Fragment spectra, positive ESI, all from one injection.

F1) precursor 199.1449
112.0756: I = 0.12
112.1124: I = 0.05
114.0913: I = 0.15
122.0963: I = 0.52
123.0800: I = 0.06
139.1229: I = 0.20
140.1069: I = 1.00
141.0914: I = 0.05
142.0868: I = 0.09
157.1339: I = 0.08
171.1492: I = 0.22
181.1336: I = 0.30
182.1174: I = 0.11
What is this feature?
Composition C10H19N2O2+; not identified further. Confidence 0.97. Eluted at 636 s.
Fragment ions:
  112.0756 = C6H10NO+ (C4H9NO lost)
  112.1124 = C7H14N+ (C3H5NO2 lost)
  114.0913 = C6H12NO+ (C4H7NO lost)
  122.0963 = C8H12N+ (C2H7NO2 lost)
  123.0800 = C8H11O+ (C2H8N2O lost)
  139.1229 = C8H15N2+ (C2H4O2 lost)
  141.0914 = C8H13O2+ (C2H6N2 lost)
  142.0868 = C7H12NO2+ (C3H7N lost)
  157.1339 = C8H17N2O+ (C2H2O lost)
  171.1492 = C9H19N2O+ (CO lost)

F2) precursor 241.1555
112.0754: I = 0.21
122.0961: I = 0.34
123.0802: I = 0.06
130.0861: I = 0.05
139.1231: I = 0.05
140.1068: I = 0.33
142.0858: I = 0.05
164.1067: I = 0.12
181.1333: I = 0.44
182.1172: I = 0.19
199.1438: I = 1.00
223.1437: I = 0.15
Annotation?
Composition C12H21N2O3+; not identified further. Confidence 0.99. Eluted at 638 s.
Fragment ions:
  112.0754 = C6H10NO+
  122.0961 = C8H12N+
  123.0802 = C8H11O+
  130.0861 = C6H12NO2+
  139.1231 = C8H15N2+
  142.0858 = C7H12NO2+ (C5H9NO lost)
  164.1067 = C10H14NO+ (C2H7NO2 lost)
  199.1438 = C10H19N2O2+ (C2H2O lost)
  223.1437 = C12H19N2O2+ (H2O lost)

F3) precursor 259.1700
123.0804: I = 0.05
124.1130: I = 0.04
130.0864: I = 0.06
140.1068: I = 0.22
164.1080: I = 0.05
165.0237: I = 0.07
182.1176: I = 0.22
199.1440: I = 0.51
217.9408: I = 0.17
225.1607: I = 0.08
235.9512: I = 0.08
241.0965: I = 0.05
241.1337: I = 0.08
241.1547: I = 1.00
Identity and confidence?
Not annotated. Eluted at 642 s.

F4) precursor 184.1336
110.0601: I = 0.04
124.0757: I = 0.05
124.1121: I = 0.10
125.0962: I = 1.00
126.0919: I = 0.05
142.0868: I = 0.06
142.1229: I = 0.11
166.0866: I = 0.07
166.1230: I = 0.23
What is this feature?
Composition C10H18NO2+; not identified further. Confidence 0.99. Eluted at 643 s.
Fragment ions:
  110.0601 = C6H8NO+ (C4H10O lost)
  124.0757 = C7H10NO+ (C3H8O lost)
  124.1121 = C8H14N+ (C2H4O2 lost)
  125.0962 = C8H13O+ (C2H5NO lost)
  126.0919 = C7H12NO+ (C3H6O lost)
  142.0868 = C7H12NO2+ (C3H6 lost)
  142.1229 = C8H16NO+ (C2H2O lost)
  166.1230 = C10H16NO+ (H2O lost)

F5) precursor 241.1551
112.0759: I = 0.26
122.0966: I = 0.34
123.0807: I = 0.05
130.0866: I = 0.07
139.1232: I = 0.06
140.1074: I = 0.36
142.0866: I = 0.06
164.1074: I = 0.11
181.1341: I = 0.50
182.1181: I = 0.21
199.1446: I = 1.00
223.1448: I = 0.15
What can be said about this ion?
Composition C12H21N2O3+; not identified further. Confidence 0.99. Eluted at 645 s.
Fragment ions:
  112.0759 = C6H10NO+
  122.0966 = C8H12N+
  123.0807 = C8H11O+
  130.0866 = C6H12NO2+
  139.1232 = C8H15N2+
  142.0866 = C7H12NO2+ (C5H9NO lost)
  164.1074 = C10H14NO+ (C2H7NO2 lost)
  199.1446 = C10H19N2O2+ (C2H2O lost)
  223.1448 = C12H19N2O2+ (H2O lost)

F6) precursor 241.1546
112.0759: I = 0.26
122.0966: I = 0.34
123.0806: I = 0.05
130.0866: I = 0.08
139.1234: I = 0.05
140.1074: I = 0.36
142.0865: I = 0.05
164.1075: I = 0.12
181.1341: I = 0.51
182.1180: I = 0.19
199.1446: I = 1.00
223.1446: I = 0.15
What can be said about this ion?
Composition C12H21N2O3+; not identified further. Confidence 0.99. Eluted at 646 s.
Fragment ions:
  112.0759 = C6H10NO+
  122.0966 = C8H12N+
  123.0806 = C8H11O+
  130.0866 = C6H12NO2+
  139.1234 = C8H15N2+
  142.0865 = C7H12NO2+ (C5H9NO lost)
  164.1075 = C10H14NO+ (C2H7NO2 lost)
  199.1446 = C10H19N2O2+ (C2H2O lost)
  223.1446 = C12H19N2O2+ (H2O lost)

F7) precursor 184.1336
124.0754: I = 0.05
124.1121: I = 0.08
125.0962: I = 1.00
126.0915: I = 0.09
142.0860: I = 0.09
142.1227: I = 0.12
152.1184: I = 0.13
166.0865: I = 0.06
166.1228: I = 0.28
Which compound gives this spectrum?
Likely formula C10H17NO2 ([M+H]+, ion C10H18NO2+). Confidence 0.77. Eluted at 651 s.
Fragment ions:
  124.0754 = C7H10NO+ (C3H8O lost)
  124.1121 = C8H14N+ (C2H4O2 lost)
  125.0962 = C8H13O+ (C2H5NO lost)
  126.0915 = C7H12NO+ (C3H6O lost)
  142.0860 = C7H12NO2+ (C3H6 lost)
  142.1227 = C8H16NO+ (C2H2O lost)
  166.1228 = C10H16NO+ (H2O lost)

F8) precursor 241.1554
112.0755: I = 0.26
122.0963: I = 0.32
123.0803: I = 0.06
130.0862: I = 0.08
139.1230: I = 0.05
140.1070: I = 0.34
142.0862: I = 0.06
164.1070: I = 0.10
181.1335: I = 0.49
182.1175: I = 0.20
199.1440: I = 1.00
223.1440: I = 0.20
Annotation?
Composition C12H21N2O3+; not identified further. Confidence 0.99. Eluted at 653 s.
Fragment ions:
  112.0755 = C6H10NO+
  122.0963 = C8H12N+
  123.0803 = C8H11O+
  130.0862 = C6H12NO2+
  139.1230 = C8H15N2+
  142.0862 = C7H12NO2+ (C5H9NO lost)
  164.1070 = C10H14NO+ (C2H7NO2 lost)
  199.1440 = C10H19N2O2+ (C2H2O lost)
  223.1440 = C12H19N2O2+ (H2O lost)

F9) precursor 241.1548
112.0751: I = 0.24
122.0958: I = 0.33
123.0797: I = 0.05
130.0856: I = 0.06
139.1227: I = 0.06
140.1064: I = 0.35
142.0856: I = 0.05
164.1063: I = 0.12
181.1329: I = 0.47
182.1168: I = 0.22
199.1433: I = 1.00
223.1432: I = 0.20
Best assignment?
Composition C12H21N2O3+; not identified further. Confidence 0.99. Eluted at 654 s.
Fragment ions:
  112.0751 = C6H10NO+
  122.0958 = C8H12N+
  123.0797 = C8H11O+
  130.0856 = C6H12NO2+
  139.1227 = C8H15N2+
  142.0856 = C7H12NO2+ (C5H9NO lost)
  164.1063 = C10H14NO+ (C2H7NO2 lost)
  199.1433 = C10H19N2O2+ (C2H2O lost)
  223.1432 = C12H19N2O2+ (H2O lost)

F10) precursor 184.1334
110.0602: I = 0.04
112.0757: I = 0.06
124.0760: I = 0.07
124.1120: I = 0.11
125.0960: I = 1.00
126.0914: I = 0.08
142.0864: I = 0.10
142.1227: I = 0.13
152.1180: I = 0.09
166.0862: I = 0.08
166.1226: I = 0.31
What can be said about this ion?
Likely formula C10H17NO2 ([M+H]+, ion C10H18NO2+). Confidence 0.77. Eluted at 656 s.
Fragment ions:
  110.0602 = C6H8NO+ (C4H10O lost)
  112.0757 = C6H10NO+ (C4H8O lost)
  124.0760 = C7H10NO+ (C3H8O lost)
  124.1120 = C8H14N+ (C2H4O2 lost)
  125.0960 = C8H13O+ (C2H5NO lost)
  126.0914 = C7H12NO+ (C3H6O lost)
  142.0864 = C7H12NO2+ (C3H6 lost)
  142.1227 = C8H16NO+ (C2H2O lost)
  166.1226 = C10H16NO+ (H2O lost)

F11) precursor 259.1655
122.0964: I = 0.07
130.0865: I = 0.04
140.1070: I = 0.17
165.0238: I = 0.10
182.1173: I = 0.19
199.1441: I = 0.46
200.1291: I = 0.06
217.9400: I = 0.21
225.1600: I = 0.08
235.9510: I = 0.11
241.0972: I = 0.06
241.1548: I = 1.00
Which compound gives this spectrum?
Likely formula C12H22N2O4 ([M+H]+, ion C12H23N2O4+). Confidence 0.83. Eluted at 657 s.
Fragment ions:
  122.0964 = C8H12N+
  130.0865 = C6H12NO2+
  199.1441 = C10H19N2O2+ (C2H4O2 lost)
  200.1291 = C10H18NO3+ (C2H5NO lost)
  241.1548 = C12H21N2O3+ (H2O lost)

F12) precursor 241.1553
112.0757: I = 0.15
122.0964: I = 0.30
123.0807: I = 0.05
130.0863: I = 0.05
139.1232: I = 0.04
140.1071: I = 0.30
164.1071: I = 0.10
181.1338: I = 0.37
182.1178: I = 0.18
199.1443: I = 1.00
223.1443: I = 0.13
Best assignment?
Likely formula C12H20N2O3 ([M+H]+, ion C12H21N2O3+). Confidence 0.84. Eluted at 663 s.
Fragment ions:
  112.0757 = C6H10NO+
  122.0964 = C8H12N+
  123.0807 = C8H11O+
  130.0863 = C6H12NO2+
  139.1232 = C8H15N2+
  164.1071 = C10H14NO+ (C2H7NO2 lost)
  199.1443 = C10H19N2O2+ (C2H2O lost)
  223.1443 = C12H19N2O2+ (H2O lost)

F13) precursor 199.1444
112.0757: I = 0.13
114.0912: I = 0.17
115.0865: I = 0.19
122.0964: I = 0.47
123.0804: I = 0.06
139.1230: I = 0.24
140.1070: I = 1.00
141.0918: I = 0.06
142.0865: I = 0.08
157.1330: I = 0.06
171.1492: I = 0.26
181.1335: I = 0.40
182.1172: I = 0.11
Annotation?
Composition C10H19N2O2+; not identified further. Confidence 0.97. Eluted at 667 s.
Fragment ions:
  112.0757 = C6H10NO+ (C4H9NO lost)
  114.0912 = C6H12NO+ (C4H7NO lost)
  115.0865 = C5H11N2O+ (C5H8O lost)
  122.0964 = C8H12N+ (C2H7NO2 lost)
  123.0804 = C8H11O+ (C2H8N2O lost)
  139.1230 = C8H15N2+ (C2H4O2 lost)
  141.0918 = C8H13O2+ (C2H6N2 lost)
  142.0865 = C7H12NO2+ (C3H7N lost)
  157.1330 = C8H17N2O+ (C2H2O lost)
  171.1492 = C9H19N2O+ (CO lost)

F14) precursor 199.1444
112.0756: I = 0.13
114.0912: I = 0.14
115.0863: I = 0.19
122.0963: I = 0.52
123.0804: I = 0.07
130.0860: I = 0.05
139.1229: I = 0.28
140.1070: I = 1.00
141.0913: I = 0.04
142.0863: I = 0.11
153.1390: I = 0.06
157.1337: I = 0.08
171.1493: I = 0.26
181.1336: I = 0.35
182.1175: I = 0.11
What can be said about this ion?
Composition C10H19N2O2+; not identified further. Confidence 0.97. Eluted at 668 s.
Fragment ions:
  112.0756 = C6H10NO+ (C4H9NO lost)
  114.0912 = C6H12NO+ (C4H7NO lost)
  115.0863 = C5H11N2O+ (C5H8O lost)
  122.0963 = C8H12N+ (C2H7NO2 lost)
  123.0804 = C8H11O+ (C2H8N2O lost)
  130.0860 = C6H12NO2+ (C4H7N lost)
  139.1229 = C8H15N2+ (C2H4O2 lost)
  141.0913 = C8H13O2+ (C2H6N2 lost)
  142.0863 = C7H12NO2+ (C3H7N lost)
  153.1390 = C9H17N2+ (CH2O2 lost)
  157.1337 = C8H17N2O+ (C2H2O lost)
  171.1493 = C9H19N2O+ (CO lost)

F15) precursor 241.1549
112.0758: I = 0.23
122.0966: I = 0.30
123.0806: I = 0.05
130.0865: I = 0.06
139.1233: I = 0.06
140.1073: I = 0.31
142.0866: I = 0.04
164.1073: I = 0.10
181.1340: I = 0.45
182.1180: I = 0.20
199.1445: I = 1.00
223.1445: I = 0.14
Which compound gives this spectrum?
Likely formula C12H20N2O3 ([M+H]+, ion C12H21N2O3+). Confidence 0.84. Eluted at 670 s.
Fragment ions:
  112.0758 = C6H10NO+
  122.0966 = C8H12N+
  123.0806 = C8H11O+
  130.0865 = C6H12NO2+
  139.1233 = C8H15N2+
  142.0866 = C7H12NO2+ (C5H9NO lost)
  164.1073 = C10H14NO+ (C2H7NO2 lost)
  199.1445 = C10H19N2O2+ (C2H2O lost)
  223.1445 = C12H19N2O2+ (H2O lost)

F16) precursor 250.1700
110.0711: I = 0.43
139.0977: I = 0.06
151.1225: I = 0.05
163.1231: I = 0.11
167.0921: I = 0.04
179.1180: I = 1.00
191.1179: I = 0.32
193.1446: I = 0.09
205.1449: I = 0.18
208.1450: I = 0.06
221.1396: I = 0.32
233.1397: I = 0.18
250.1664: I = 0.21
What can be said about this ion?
No confident match or formula. Eluted at 675 s.

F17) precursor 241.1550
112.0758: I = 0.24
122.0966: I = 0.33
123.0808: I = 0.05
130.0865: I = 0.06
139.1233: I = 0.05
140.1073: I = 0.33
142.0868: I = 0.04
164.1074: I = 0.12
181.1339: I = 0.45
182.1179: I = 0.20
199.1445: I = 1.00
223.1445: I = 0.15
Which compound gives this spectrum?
Likely formula C12H20N2O3 ([M+H]+, ion C12H21N2O3+). Confidence 0.84. Eluted at 676 s.
Fragment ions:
  112.0758 = C6H10NO+
  122.0966 = C8H12N+
  123.0808 = C8H11O+
  130.0865 = C6H12NO2+
  139.1233 = C8H15N2+
  142.0868 = C7H12NO2+ (C5H9NO lost)
  164.1074 = C10H14NO+ (C2H7NO2 lost)
  199.1445 = C10H19N2O2+ (C2H2O lost)
  223.1445 = C12H19N2O2+ (H2O lost)

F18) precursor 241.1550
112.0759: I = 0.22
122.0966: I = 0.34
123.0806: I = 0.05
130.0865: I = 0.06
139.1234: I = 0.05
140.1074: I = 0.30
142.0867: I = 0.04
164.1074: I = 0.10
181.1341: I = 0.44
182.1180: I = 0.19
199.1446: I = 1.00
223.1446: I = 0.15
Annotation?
Likely formula C12H20N2O3 ([M+H]+, ion C12H21N2O3+). Confidence 0.84. Eluted at 677 s.
Fragment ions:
  112.0759 = C6H10NO+
  122.0966 = C8H12N+
  123.0806 = C8H11O+
  130.0865 = C6H12NO2+
  139.1234 = C8H15N2+
  142.0867 = C7H12NO2+ (C5H9NO lost)
  164.1074 = C10H14NO+ (C2H7NO2 lost)
  199.1446 = C10H19N2O2+ (C2H2O lost)
  223.1446 = C12H19N2O2+ (H2O lost)

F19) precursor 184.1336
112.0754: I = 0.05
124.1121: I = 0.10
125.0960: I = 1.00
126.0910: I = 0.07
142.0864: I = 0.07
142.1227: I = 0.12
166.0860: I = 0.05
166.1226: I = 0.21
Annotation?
Composition C10H18NO2+; not identified further. Confidence 0.99. Eluted at 682 s.
Fragment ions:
  112.0754 = C6H10NO+ (C4H8O lost)
  124.1121 = C8H14N+ (C2H4O2 lost)
  125.0960 = C8H13O+ (C2H5NO lost)
  126.0910 = C7H12NO+ (C3H6O lost)
  142.0864 = C7H12NO2+ (C3H6 lost)
  142.1227 = C8H16NO+ (C2H2O lost)
  166.1226 = C10H16NO+ (H2O lost)

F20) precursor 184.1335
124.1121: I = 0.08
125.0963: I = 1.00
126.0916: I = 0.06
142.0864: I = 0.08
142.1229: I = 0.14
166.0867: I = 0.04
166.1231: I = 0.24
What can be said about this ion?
Composition C10H18NO2+; not identified further. Confidence 0.99. Eluted at 683 s.
Fragment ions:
  124.1121 = C8H14N+ (C2H4O2 lost)
  125.0963 = C8H13O+ (C2H5NO lost)
  126.0916 = C7H12NO+ (C3H6O lost)
  142.0864 = C7H12NO2+ (C3H6 lost)
  142.1229 = C8H16NO+ (C2H2O lost)
  166.1231 = C10H16NO+ (H2O lost)

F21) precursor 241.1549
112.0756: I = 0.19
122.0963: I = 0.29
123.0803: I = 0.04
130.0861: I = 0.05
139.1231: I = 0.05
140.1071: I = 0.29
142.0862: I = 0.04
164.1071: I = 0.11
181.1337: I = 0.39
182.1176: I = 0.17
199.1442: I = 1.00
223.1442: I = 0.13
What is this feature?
Likely formula C12H20N2O3 ([M+H]+, ion C12H21N2O3+). Confidence 0.84. Eluted at 684 s.
Fragment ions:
  112.0756 = C6H10NO+
  122.0963 = C8H12N+
  123.0803 = C8H11O+
  130.0861 = C6H12NO2+
  139.1231 = C8H15N2+
  142.0862 = C7H12NO2+ (C5H9NO lost)
  164.1071 = C10H14NO+ (C2H7NO2 lost)
  199.1442 = C10H19N2O2+ (C2H2O lost)
  223.1442 = C12H19N2O2+ (H2O lost)

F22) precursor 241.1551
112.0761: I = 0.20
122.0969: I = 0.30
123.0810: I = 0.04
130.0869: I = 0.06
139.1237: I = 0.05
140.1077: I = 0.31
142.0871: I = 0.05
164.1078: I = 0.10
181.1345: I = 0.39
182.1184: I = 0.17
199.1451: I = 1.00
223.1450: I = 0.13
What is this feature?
Likely formula C12H20N2O3 ([M+H]+, ion C12H21N2O3+). Confidence 0.84. Eluted at 685 s.
Fragment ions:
  112.0761 = C6H10NO+
  122.0969 = C8H12N+
  123.0810 = C8H11O+
  130.0869 = C6H12NO2+
  139.1237 = C8H15N2+
  142.0871 = C7H12NO2+ (C5H9NO lost)
  164.1078 = C10H14NO+ (C2H7NO2 lost)
  199.1451 = C10H19N2O2+ (C2H2O lost)
  223.1450 = C12H19N2O2+ (H2O lost)

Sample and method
Organism or sample type: Actinomycetes
Study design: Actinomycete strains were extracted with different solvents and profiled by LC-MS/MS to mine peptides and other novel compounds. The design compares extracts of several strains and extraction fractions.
Extract: dichloromethane/methanol
Title: T ISH SEVEN STRAIN MODELLING
